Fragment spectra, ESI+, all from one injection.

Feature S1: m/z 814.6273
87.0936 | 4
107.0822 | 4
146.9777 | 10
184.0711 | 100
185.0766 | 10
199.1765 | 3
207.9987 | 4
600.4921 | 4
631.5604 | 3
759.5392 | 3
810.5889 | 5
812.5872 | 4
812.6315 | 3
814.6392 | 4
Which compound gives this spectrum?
Likely formula C46H88NO8P ([M+H]+, ion C46H89NO8P+). Class: Glycerophospholipids. Observed at 647 s.
Assigned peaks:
  814.6392 = precursor
  207.9987 = C5H7NO6P+

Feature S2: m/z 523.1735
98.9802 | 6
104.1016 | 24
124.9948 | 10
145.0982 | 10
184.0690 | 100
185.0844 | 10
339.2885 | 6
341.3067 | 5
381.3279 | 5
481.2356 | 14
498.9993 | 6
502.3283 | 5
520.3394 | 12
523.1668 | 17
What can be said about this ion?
The ion is C25H31F3NaO5S+. Class: Steroids and steroid derivatives. This ion alone may not settle the call. Observed at 388 s.

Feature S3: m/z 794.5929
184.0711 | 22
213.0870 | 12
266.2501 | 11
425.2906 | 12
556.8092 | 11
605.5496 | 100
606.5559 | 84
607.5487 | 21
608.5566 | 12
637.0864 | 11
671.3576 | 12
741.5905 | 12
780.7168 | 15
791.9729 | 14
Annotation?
Level 4: C42H85NO10P+. Observed at 813 s.
Assigned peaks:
  606.5559 = C35H77NO4P+
  605.5496 = C39H73O4+
  425.2906 = C24H41O6+
  213.0870 = C7H18O5P+

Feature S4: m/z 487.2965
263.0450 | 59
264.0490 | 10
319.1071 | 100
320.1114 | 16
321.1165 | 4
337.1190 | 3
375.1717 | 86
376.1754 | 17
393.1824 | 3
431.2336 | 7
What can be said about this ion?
Likely formula C29H43O4P ([M+H]+, ion C29H44O4P+). Class: Organic phosphoric acids and derivatives. Observed at 484 s.
Assigned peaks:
  431.2336 = C25H36O4P+ (loss of C4H8)
  375.1717 = C21H28O4P+
  319.1071 = C17H20O4P+
  263.0450 = C13H12O4P+
Chance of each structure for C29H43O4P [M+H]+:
  0.50 CC(C)(C)c1cc2c(c(C(C)(C)C)c1)OP(=O)(O)Oc1c(cc(C(C)(C)C)cc1C(C)(C)C)C2
  0.04 CC(C)(C)c1ccc2c(C(C)(C)C)c1Cc1c(C(C)(C)C)ccc(c1C(C)(C)C)OP(=O)(O)O2
  0.04 COP1(=O)Oc2c(cc(C(C)(C)C)cc2C(C)(C)C)-c2cc(C(C)(C)C)cc(C(C)(C)C)c2O1
  0.04 CC(C)(C)c1cc2c(c(C(C)(C)C)c1)Cc1c(cc(C(C)(C)C)cc1C(C)(C)C)OP(=O)(O)O2
  0.38 not listed

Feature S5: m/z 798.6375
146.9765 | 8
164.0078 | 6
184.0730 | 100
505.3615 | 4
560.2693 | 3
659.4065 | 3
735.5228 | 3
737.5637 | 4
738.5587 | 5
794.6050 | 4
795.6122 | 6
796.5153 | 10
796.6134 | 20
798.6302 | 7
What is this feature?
Likely formula C46H88NO7P ([M+H]+, ion C46H89NO7P+). Class: Glycerophospholipids. Observed at 663 s.

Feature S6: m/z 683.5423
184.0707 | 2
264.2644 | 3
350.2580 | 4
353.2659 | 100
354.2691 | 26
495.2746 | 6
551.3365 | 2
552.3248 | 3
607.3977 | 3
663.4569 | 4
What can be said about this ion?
The ion is C38H76NaO8+. Observed at 494 s.

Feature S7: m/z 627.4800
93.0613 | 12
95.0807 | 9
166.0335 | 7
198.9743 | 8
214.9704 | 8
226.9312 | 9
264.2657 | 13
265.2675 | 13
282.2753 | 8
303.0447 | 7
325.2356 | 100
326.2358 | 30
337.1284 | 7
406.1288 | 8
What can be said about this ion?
Unassigned. Observed at 454 s.

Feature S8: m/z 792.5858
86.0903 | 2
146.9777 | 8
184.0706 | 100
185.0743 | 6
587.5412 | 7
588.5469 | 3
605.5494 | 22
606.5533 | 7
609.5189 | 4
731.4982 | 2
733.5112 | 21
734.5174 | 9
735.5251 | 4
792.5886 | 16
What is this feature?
The ion is best explained as C44H84NNaO7P+. Observed at 556 s.
Assigned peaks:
  792.5886 = precursor
  735.5251 = C41H77NaO7P+ (loss of C3H7N)
  733.5112 = C41H75NaO7P+ (loss of C3H9N)

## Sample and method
Sample origin: Homo sapiens
Acquired on: maXis
Material: sputum
Method: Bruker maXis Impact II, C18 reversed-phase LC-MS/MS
Extract: ethyl acetate and methanol
Clinical group: cystic fibrosis
Title: Longitudinal CF Sputum Samples
Keywords: Cystic Fibrosis
MassIVE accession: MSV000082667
